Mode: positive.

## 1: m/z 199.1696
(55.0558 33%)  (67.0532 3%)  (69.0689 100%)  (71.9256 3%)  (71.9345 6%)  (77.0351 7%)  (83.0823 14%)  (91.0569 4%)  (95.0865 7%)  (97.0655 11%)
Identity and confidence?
The ion is C12H23O2+. Eluted at 0.1 min.
Peak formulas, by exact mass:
  55.0558 = C4H7+
  69.0689 = C5H9+
  95.0865 = C7H11+
  97.0655 = C6H9O+

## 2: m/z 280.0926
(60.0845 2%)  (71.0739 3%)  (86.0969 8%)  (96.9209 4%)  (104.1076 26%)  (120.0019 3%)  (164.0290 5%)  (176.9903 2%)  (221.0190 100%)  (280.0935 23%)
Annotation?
Best structure, with high confidence: Glycero-3-phosphocholine, C[N+](C)(C)CCOP(=O)([O-])OCC(O)CO (C8H20NO6P, [M+Na]+). Class: Glycerophospholipids. Eluted at 0.6 min.
Ranked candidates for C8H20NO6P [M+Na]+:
  Glycero-3-phosphocholine, C[N+](C)(C)CCOP(=O)([O-])OCC(O)CO (96%)
  none of these (4%)
Peak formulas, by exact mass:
  86.0969 = C5H12N+
  104.1076 = C5H14NO+ choline
  221.0190 = C5H11NaO6P+
  280.0935 = C8H20NNaO6P+ (precursor)

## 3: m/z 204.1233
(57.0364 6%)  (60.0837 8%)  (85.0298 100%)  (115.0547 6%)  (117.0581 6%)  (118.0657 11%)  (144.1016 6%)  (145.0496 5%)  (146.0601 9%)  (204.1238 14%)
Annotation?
Tentative: Acetylcarnitine (C9H17NO4, [M+H]+), CC(=O)OC(CC(=O)[O-])C[N+](C)(C)C, or a close isomer. Shorthand CAR 2:0. Class: Fatty Acyls. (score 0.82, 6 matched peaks). Eluted at 0.7 min.
Peak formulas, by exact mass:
  85.0298 = C4H5O2+
  144.1016 = C7H14NO2+
  145.0496 = C6H9O4+
  204.1238 = C9H18NO4+ (precursor)

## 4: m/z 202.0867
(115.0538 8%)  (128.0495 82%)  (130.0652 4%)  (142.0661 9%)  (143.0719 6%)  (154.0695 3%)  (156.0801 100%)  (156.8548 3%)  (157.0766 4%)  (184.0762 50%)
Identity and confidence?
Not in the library, but it fragments like 2-hydroxy-1-phenyl-5,6,7,8-tetrahydropyrrolizin-3-one (O=C1C(=O)N2CCCC2C1c1ccccc1) offset by -14.0157 = -CH2. Formula C12H11NO2, [M+H]+. Treat the relationship as a lead only. Eluted at 0.8 min.
Peak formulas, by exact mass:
  115.0538 = C9H7+
  128.0495 = C9H6N+
  130.0652 = C9H8N+
  142.0661 = C10H8N+
  156.0801 = C11H10N+
  184.0762 = C12H10NO+

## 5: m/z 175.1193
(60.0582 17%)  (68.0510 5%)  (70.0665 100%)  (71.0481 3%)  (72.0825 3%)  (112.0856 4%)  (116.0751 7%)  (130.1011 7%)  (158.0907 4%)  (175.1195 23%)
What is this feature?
Putatively Arginine (C6H14N4O2, [M+H]+): NC(N)=NCCCC(N)C(=O)O. Belongs to Carboxylic acids and derivatives. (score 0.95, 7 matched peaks). Eluted at 0.9 min.
Peak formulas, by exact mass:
  70.0665 = C4H8N+
  175.1195 = C6H15N4O2+ (precursor)

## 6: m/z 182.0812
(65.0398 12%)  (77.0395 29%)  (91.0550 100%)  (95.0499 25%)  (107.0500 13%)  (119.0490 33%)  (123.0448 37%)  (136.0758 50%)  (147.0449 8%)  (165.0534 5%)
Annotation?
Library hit: Tyrosine; C9H11NO3; [M+H]+; NC(Cc1ccc(O)cc1)C(=O)O. Isomers are not excluded. Belongs to Carboxylic acids and derivatives. Eluted at 1.0 min.
Peak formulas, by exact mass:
  65.0398 = C5H5+
  77.0395 = C6H5+ phenyl
  91.0550 = C7H7+ benzyl/tropylium
  95.0499 = C6H7O+
  107.0500 = C7H7O+ hydroxybenzyl
  119.0490 = C8H7O+
  123.0448 = C7H7O2+
  136.0758 = C8H10NO+ tyrosine immonium
  147.0449 = C9H7O2+

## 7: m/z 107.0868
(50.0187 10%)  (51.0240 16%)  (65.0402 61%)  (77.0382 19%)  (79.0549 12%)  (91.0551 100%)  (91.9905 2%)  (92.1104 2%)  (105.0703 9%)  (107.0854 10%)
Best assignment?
The ion is C8H11+. Eluted at 1.1 min.
Peak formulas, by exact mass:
  51.0240 = C4H3+
  65.0402 = C5H5+
  77.0382 = C6H5+
  79.0549 = C6H7+
  91.0551 = C7H7+
  107.0854 = C8H11+ (precursor)

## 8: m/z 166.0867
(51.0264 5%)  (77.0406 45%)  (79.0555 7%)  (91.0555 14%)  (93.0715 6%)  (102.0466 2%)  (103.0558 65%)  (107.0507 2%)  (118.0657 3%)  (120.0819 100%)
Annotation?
Phenylalanine, C9H11NO2, [M+H]+, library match (level 2). SMILES NC(Cc1ccccc1)C(=O)O. Belongs to Carboxylic acids and derivatives. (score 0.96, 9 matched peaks). Eluted at 1.5 min.
Peak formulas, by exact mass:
  79.0555 = C6H7+
  91.0555 = C7H7+ benzyl/tropylium
  93.0715 = C7H9+
  103.0558 = C8H7+
  107.0507 = C7H7O+
  118.0657 = C8H8N+
  120.0819 = C8H10N+ phenylalanine immonium

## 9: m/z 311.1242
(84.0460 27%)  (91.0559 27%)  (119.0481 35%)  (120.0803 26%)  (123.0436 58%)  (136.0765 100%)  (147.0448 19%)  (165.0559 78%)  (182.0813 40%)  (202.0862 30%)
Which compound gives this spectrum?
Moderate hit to Glutamyltyrosine, NC(CCC(=O)NC(Cc1ccc(O)cc1)C(=O)O)C(=O)O; C14H18N2O6 as [M+H]+. The formula is firmer than the structure. (Carboxylic acids and derivatives). Eluted at 1.9 min.
Peak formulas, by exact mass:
  84.0460 = C4H6NO+
  91.0559 = C7H7+
  123.0436 = C7H7O2+
  136.0765 = C8H10NO+
  147.0448 = C9H7O2+
  165.0559 = C9H9O3+
  182.0813 = C9H12NO3+
  202.0862 = C12H12NO2+

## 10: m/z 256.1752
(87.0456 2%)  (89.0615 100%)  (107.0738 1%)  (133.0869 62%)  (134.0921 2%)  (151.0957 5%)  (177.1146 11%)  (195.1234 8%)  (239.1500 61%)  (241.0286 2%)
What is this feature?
Best structure, with high confidence: pentaethylene glycol, OCCOCCOCCOCCOCCO (C10H22O6, [M+NH4]+). Class: Organooxygen compounds. Eluted at 2.0 min.
Ranked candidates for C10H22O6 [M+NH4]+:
  pentaethylene glycol, OCCOCCOCCOCCOCCO (91%)
  none of these (9%)
Peak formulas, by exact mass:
  89.0615 = C4H9O2+
  133.0869 = C6H13O3+
  195.1234 = C8H19O5+
  239.1500 = C10H23O6+

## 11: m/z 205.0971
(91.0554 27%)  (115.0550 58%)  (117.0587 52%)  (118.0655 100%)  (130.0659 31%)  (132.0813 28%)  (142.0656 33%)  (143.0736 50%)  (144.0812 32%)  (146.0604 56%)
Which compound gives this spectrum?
The ion is C11H13N2O2+. Class: Indoles and derivatives. Eluted at 2.0 min.
Peak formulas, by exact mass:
  91.0554 = C7H7+
  115.0550 = C9H7+
  118.0655 = C8H8N+
  130.0659 = C9H8N+
  132.0813 = C9H10N+
  142.0656 = C10H8N+
  144.0812 = C10H10N+
  146.0604 = C9H8NO+

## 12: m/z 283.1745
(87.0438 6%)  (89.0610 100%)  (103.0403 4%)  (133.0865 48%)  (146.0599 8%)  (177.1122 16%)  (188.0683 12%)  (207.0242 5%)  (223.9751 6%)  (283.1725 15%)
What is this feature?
Level 3: C12H26O7 | [M+H]+ | Hexaethylene glycol or isomer | OCCOCCOCCOCCOCCOCCO. (Organic oxygen compounds / Organooxygen compounds). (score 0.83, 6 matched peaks). Eluted at 2.0 min.
Peak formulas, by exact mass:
  87.0438 = C4H7O2+
  89.0610 = C4H9O2+
  133.0865 = C6H13O3+
  177.1122 = C8H17O4+

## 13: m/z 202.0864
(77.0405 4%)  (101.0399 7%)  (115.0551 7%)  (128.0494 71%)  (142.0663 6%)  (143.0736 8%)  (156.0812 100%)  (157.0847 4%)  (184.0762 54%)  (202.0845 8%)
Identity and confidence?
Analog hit: 2-hydroxy-1-phenyl-5,6,7,8-tetrahydropyrrolizin-3-one | O=C1C(=O)N2CCCC2C1c1ccccc1 | [M+H]+ | delta -14.0157 | -CH2. Likely C12H11NO2, observed as [M+H]+. Suggests one CH2 fewer (demethylated form or lower homolog). Treat the relationship as a lead only. Eluted at 2.1 min.
Peak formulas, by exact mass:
  101.0399 = C8H5+
  115.0551 = C9H7+
  128.0494 = C9H6N+
  142.0663 = C10H8N+
  156.0812 = C11H10N+
  184.0762 = C12H10NO+

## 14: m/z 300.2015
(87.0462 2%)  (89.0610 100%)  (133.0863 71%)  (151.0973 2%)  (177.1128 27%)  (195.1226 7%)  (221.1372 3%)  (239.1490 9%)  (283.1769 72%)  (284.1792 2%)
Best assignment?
Best structure, with high confidence: Hexaethylene glycol, OCCOCCOCCOCCOCCOCCO (C12H26O7, [M+NH4]+). Class: Organooxygen compounds. Eluted at 2.1 min.
Ranked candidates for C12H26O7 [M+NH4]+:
  Hexaethylene glycol, OCCOCCOCCOCCOCCOCCO (94%)
  none of these (6%)
Peak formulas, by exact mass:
  89.0610 = C4H9O2+
  133.0863 = C6H13O3+
  195.1226 = C8H19O5+
  239.1490 = C10H23O6+
  283.1769 = C12H27O7+

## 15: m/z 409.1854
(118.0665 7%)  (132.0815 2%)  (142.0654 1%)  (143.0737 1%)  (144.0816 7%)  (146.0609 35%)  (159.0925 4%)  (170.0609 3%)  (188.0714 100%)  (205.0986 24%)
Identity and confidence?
The ion is C22H25N4O4+. Class: Indoles and derivatives. Eluted at 2.1 min.
Ranked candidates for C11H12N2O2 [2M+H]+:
  Tryptophan, NC(Cc1c[nH]c2ccccc12)C(=O)O (30%)
  none of these (70%)
Peak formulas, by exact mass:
  118.0665 = C8H8N+
  144.0816 = C10H10N+
  146.0609 = C9H8NO+
  159.0925 = C10H11N2+
  188.0714 = C11H10NO2+
  205.0986 = C11H13N2O2+

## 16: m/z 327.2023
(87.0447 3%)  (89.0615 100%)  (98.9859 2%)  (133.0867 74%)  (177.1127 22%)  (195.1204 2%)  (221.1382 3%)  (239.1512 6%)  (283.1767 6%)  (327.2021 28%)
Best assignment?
The ion is C14H31O8+. Class: Organooxygen compounds. Eluted at 2.1 min.
Peak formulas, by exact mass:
  89.0615 = C4H9O2+
  133.0867 = C6H13O3+
  177.1127 = C8H17O4+
  239.1512 = C10H23O6+
  283.1767 = C12H27O7+
  327.2021 = C14H31O8+ (precursor)

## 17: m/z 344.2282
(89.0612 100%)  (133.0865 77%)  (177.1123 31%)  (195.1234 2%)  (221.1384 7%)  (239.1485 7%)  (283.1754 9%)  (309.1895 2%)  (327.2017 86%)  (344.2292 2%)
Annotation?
Best structure, with high confidence: heptaethylene glycol, OCCOCCOCCOCCOCCOCCOCCO (C14H30O8, [M+NH4]+). Class: Organooxygen compounds. Eluted at 2.1 min.
Ranked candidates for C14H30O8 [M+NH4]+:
  heptaethylene glycol, OCCOCCOCCOCCOCCOCCOCCO (95%)
  none of these (5%)
Peak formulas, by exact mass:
  89.0612 = C4H9O2+
  133.0865 = C6H13O3+
  177.1123 = C8H17O4+
  239.1485 = C10H23O6+
  283.1754 = C12H27O7+
  327.2017 = C14H31O8+
  344.2292 = C14H34NO8+ (precursor)

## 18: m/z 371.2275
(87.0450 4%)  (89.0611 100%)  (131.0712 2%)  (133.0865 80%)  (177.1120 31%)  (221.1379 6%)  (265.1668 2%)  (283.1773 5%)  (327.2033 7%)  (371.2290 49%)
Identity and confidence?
Best structure, with high confidence: Octaethylene glycol, OCCOCCOCCOCCOCCOCCOCCOCCO (C16H34O9, [M+H]+). Class: Organooxygen compounds. Eluted at 2.2 min.
Ranked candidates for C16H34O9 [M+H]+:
  Octaethylene glycol, OCCOCCOCCOCCOCCOCCOCCOCCO (91%)
  none of these (9%)
Peak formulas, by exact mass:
  89.0611 = C4H9O2+
  133.0865 = C6H13O3+
  177.1120 = C8H17O4+
  221.1379 = C10H21O5+
  283.1773 = C12H27O7+
  327.2033 = C14H31O8+
  371.2290 = C16H35O9+ (precursor)

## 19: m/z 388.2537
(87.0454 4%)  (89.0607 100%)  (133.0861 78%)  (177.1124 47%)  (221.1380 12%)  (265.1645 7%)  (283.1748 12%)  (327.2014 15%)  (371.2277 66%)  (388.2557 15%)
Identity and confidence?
Best structure, with high confidence: Octaethylene glycol, OCCOCCOCCOCCOCCOCCOCCOCCO (C16H34O9, [M+NH4]+). Class: Organooxygen compounds. Eluted at 2.2 min.
Ranked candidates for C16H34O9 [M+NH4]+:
  Octaethylene glycol, OCCOCCOCCOCCOCCOCCOCCOCCO (91%)
  none of these (9%)
Peak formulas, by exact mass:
  87.0454 = C4H7O2+
  89.0607 = C4H9O2+
  133.0861 = C6H13O3+
  177.1124 = C8H17O4+
  283.1748 = C12H27O7+
  327.2014 = C14H31O8+
  371.2277 = C16H35O9+
  388.2557 = C16H38NO9+ (precursor)

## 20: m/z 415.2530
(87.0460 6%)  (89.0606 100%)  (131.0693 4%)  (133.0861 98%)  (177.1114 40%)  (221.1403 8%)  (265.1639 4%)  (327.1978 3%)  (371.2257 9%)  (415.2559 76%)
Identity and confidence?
Level 2: Nonaethylene glycol | C18H38O10 | [M+H]+ | OCCOCCOCCOCCOCCOCCOCCOCCOCCO No standard was run, so an isomer is possible. Belongs to Organic oxygen compounds / Organooxygen compounds. Eluted at 2.3 min.
Peak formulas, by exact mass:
  89.0606 = C4H9O2+
  133.0861 = C6H13O3+
  221.1403 = C10H21O5+
  265.1639 = C12H25O6+
  415.2559 = C18H39O10+ (precursor)

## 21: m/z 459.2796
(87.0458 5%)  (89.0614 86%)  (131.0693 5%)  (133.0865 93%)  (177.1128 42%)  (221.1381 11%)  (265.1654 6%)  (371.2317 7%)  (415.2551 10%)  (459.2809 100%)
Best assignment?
[M+H]+ of decaethylene glycol (C20H42O11); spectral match. OCCOCCOCCOCCOCCOCCOCCOCCOCCOCCO Regioisomers cannot be ruled out by MS2. Compound class: Organic oxygen compounds > Organooxygen compounds. Eluted at 2.3 min.
Peak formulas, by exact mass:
  87.0458 = C4H7O2+
  89.0614 = C4H9O2+
  133.0865 = C6H13O3+
  177.1128 = C8H17O4+
  221.1381 = C10H21O5+
  265.1654 = C12H25O6+
  371.2317 = C16H35O9+
  415.2551 = C18H39O10+
  459.2809 = C20H43O11+ (precursor)

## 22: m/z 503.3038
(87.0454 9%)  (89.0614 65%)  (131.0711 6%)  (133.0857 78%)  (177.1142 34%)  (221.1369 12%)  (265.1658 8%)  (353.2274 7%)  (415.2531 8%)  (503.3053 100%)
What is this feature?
Formula C22H46O12, ion [M+H]+. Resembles undecaethylene glycol (OCCOCCOCCOCCOCCOCCOCCOCCOCCOCCOCCO) but not peak for peak; possibly an isomer. Belongs to Organooxygen compounds. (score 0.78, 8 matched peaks). Eluted at 2.3 min.
Peak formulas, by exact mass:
  87.0454 = C4H7O2+
  89.0614 = C4H9O2+
  131.0711 = C6H11O3+
  133.0857 = C6H13O3+
  177.1142 = C8H17O4+
  265.1658 = C12H25O6+
  503.3053 = C22H47O12+ (precursor)

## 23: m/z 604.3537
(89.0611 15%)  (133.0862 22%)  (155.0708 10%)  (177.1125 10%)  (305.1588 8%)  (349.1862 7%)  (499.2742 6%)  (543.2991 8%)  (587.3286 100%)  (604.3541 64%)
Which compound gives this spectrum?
C26H54NO14+; most likely C26H50O14 as [M+NH4]+. No structure assigned. Eluted at 2.4 min.
Peak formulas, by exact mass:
  89.0611 = C4H9O2+
  133.0862 = C6H13O3+
  155.0708 = C8H11O3+
  177.1125 = C8H17O4+
  305.1588 = C14H25O7+
  499.2742 = C22H43O12+
  543.2991 = C24H47O13+
  587.3286 = C26H51O14+
  604.3541 = C26H54NO14+ (precursor)

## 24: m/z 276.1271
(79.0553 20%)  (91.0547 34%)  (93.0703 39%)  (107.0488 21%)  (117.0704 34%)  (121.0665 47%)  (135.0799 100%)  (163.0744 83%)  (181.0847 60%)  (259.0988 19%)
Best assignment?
C12H22NO4S+; most likely C12H18O4S as [M+NH4]+. No structure assigned. Eluted at 2.4 min.
Peak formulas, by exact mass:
  79.0553 = C6H7+
  91.0547 = C7H7+
  93.0703 = C7H9+
  107.0488 = C7H7O+
  117.0704 = C9H9+
  121.0665 = C8H9O+
  135.0799 = C9H11O+

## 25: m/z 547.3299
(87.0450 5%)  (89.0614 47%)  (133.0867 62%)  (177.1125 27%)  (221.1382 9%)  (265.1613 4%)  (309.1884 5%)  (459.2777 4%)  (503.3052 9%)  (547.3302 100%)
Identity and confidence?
The ion is C24H51O13+. Class: Organooxygen compounds. Eluted at 2.5 min.
Peak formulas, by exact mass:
  87.0450 = C4H7O2+
  89.0614 = C4H9O2+
  133.0867 = C6H13O3+
  177.1125 = C8H17O4+
  221.1382 = C10H21O5+
  265.1613 = C19H21O+
  503.3052 = C22H47O12+
  547.3302 = C24H51O13+ (precursor)

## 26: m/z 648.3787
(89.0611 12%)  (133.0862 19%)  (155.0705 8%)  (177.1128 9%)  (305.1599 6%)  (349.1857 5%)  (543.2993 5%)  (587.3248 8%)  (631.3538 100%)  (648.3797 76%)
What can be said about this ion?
C28H58NO15+; most likely C28H54O15 as [M+NH4]+. No structure assigned. Eluted at 2.5 min.
Ranked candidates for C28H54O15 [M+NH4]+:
  OCCOCCOCCOCCOCCOCCOC1COC2C(OCCOCCOCCOCCOCCO)COC12 (in silico) (8%)
  O=C(O)CCCCC(=O)OCCOCCOCCOCCOCCOCCOCCOCCOCCOCCOCCO (5%)
  none of these (87%)
Peak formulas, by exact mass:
  89.0611 = C4H9O2+
  133.0862 = C6H13O3+
  155.0705 = C8H11O3+
  177.1128 = C8H17O4+
  305.1599 = C14H25O7+
  349.1857 = C16H29O8+
  543.2993 = C24H47O13+
  631.3538 = C28H55O15+
  648.3797 = C28H58NO15+ (precursor)

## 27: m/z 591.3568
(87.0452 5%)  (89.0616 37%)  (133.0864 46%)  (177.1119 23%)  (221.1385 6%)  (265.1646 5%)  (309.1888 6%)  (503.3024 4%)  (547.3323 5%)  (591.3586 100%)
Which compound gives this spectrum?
Best structure, with high confidence: HO-PEG13-OH, OCCOCCOCCOCCOCCOCCOCCOCCOCCOCCOCCOCCOCCO (C26H54O14, [M+H]+). Class: Organooxygen compounds. Eluted at 2.5 min.
Ranked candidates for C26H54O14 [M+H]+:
  HO-PEG13-OH, OCCOCCOCCOCCOCCOCCOCCOCCOCCOCCOCCOCCOCCO (91%)
  none of these (9%)
Peak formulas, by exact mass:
  87.0452 = C4H7O2+
  133.0864 = C6H13O3+
  177.1119 = C8H17O4+
  221.1385 = C10H21O5+
  265.1646 = C12H25O6+
  309.1888 = C21H25O2+
  547.3323 = C24H51O13+
  591.3586 = C26H55O14+ (precursor)

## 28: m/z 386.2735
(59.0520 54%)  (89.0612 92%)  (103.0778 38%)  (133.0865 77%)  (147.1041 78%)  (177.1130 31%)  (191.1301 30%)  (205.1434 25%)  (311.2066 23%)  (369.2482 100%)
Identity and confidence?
The ion is C17H40NO8+. Class: Organooxygen compounds. Eluted at 2.8 min.
Peak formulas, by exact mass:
  89.0612 = C4H9O2+
  133.0865 = C6H13O3+
  177.1130 = C8H17O4+
  191.1301 = C9H19O4+
  205.1434 = C10H21O4+
  311.2066 = C14H31O7+
  369.2482 = C17H37O8+

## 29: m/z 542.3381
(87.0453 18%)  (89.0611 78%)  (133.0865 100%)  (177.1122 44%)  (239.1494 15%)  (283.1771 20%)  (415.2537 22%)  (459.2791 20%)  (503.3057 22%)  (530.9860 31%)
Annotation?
Formula C23H43N9O6 ([M+H]+), rings plus double bonds: 7. No structure assigned. Eluted at 3.0 min.
Peak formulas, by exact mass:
  87.0453 = C4H7O2+
  283.1771 = C13H23N4O3+
  415.2537 = C19H35N4O6+

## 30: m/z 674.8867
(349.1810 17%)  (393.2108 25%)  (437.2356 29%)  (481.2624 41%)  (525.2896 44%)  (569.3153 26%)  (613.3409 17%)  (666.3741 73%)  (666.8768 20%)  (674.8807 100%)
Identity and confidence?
Unknown. Eluted at 3.1 min.

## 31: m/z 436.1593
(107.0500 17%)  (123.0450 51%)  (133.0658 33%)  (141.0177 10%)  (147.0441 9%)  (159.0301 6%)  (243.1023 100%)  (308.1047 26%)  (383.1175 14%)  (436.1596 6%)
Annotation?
C21H26NO9+; most likely C21H22O9 as [M+NH4]+. No structure assigned. Class: Isoflavonoids. Eluted at 3.2 min.
Ranked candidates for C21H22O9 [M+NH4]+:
  Equol 7-O-glucuronide, O=C(O)C1OC(Oc2ccc3c(c2)OCC(c2ccc(O)cc2)C3)C(O)C(O)C1O (27%)
  Equol 4'-O-glucuronide, O=C(O)C1OC(Oc2ccc(C3COc4cc(O)ccc4C3)cc2)C(O)C(O)C1O (9%)
  none of these (64%)
Peak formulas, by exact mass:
  107.0500 = C7H7O+
  123.0450 = C7H7O2+
  133.0658 = C9H9O+
  141.0177 = C6H5O4+
  147.0441 = C9H7O2+
  159.0301 = C6H7O5+
  243.1023 = C15H15O3+
  383.1175 = C21H19O7+
  436.1596 = C21H26NO9+ (precursor)

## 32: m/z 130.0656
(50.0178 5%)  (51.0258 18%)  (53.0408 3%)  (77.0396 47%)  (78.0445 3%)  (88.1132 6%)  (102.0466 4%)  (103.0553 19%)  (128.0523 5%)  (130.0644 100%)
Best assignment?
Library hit: Quinoline; C9H7N; [M+H]+; c1ccc2ncccc2c1. Belongs to Organoheterocyclic compounds / Quinolines and derivatives. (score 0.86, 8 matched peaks). Eluted at 3.5 min.
Peak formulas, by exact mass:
  77.0396 = C6H5+ phenyl
  103.0553 = C8H7+
  130.0644 = C9H8N+ (precursor)

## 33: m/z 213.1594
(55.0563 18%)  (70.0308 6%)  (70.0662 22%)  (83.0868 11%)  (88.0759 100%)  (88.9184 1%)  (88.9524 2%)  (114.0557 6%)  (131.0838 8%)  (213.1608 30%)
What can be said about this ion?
C11H21N2O2+; most likely C11H20N2O2 as [M+H]+. No structure assigned. Class: Oxazinanes. Eluted at 3.6 min.
Ranked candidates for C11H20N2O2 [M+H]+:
  N-cyclohexylmorpholine-4-carboxamide, O=C(NC1CCCCC1)N1CCOCC1 (21%)
  none of these (79%)
Peak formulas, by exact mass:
  70.0662 = C4H8N+
  83.0868 = C6H11+
  88.0759 = C4H10NO+
  114.0557 = C5H8NO2+
  213.1608 = C11H21N2O2+ (precursor)

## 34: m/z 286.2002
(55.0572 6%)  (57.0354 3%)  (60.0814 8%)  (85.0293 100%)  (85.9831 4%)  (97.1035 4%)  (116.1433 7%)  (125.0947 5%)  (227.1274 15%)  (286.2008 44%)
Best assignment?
Lipid: CAR 8:1 (C15H27NO4, [M+H]+). The chain is known only by its carbons and double bonds. Eluted at 3.7 min.
Peak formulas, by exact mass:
  60.0814 = C3H10N+
  85.0293 = C4H5O2+
  116.1433 = C7H18N+
  227.1274 = C12H19O4+
  286.2008 = C15H28NO4+ (precursor)

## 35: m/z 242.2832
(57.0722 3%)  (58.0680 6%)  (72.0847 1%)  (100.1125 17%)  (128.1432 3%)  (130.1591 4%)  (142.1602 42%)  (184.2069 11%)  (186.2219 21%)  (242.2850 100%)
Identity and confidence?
Best structure, with high confidence: Tetrabutylammonium, CCCC[N+](CCCC)(CCCC)CCCC (C16H36N, [M]+). Class: Organonitrogen compounds. Eluted at 3.8 min.
Ranked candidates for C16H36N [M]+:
  Tetrabutylammonium, CCCC[N+](CCCC)(CCCC)CCCC (96%)
  none of these (4%)
Peak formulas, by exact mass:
  100.1125 = C6H14N+
  128.1432 = C8H18N+
  130.1591 = C8H20N+
  142.1602 = C9H20N+
  184.2069 = C12H26N+
  186.2219 = C12H28N+
  242.2850 = C16H36N+ (precursor)

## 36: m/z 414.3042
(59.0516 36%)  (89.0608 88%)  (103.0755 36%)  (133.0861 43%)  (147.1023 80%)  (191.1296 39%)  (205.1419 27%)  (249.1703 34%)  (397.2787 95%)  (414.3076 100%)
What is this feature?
C19H44NO8+; most likely C19H40O8 as [M+NH4]+. No structure assigned. Class: Organooxygen compounds. Eluted at 3.8 min.
Peak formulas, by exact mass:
  89.0608 = C4H9O2+
  103.0755 = C5H11O2+
  133.0861 = C6H13O3+
  147.1023 = C7H15O3+
  191.1296 = C9H19O4+
  397.2787 = C19H41O8+
  414.3076 = C19H44NO8+ (precursor)

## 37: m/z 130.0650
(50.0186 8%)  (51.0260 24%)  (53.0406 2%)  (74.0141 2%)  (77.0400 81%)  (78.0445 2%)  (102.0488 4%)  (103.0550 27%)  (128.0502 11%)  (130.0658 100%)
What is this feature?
The ion is C9H8N+. Possibly formed in the source. Eluted at 4.0 min.
Peak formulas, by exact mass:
  77.0400 = C6H5+
  103.0550 = C8H7+
  130.0658 = C9H8N+ (precursor)

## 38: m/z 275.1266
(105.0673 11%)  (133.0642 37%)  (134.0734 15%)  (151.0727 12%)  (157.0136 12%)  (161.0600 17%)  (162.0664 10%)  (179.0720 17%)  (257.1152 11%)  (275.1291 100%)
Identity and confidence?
The ion is C16H19O4+. Eluted at 4.0 min.
Peak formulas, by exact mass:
  133.0642 = C9H9O+
  161.0600 = C10H9O2+
  179.0720 = C10H11O3+
  275.1291 = C16H19O4+ (precursor)

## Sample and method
Species: Homo sapiens
Instrument: Q-Tof Premier
Study design: Serum metabolomics of human samples analysed by LC-MS on a Q-Tof Premier.
Run details: material: serum; method: Q-Tof Premier
Dataset: serum metabolomics
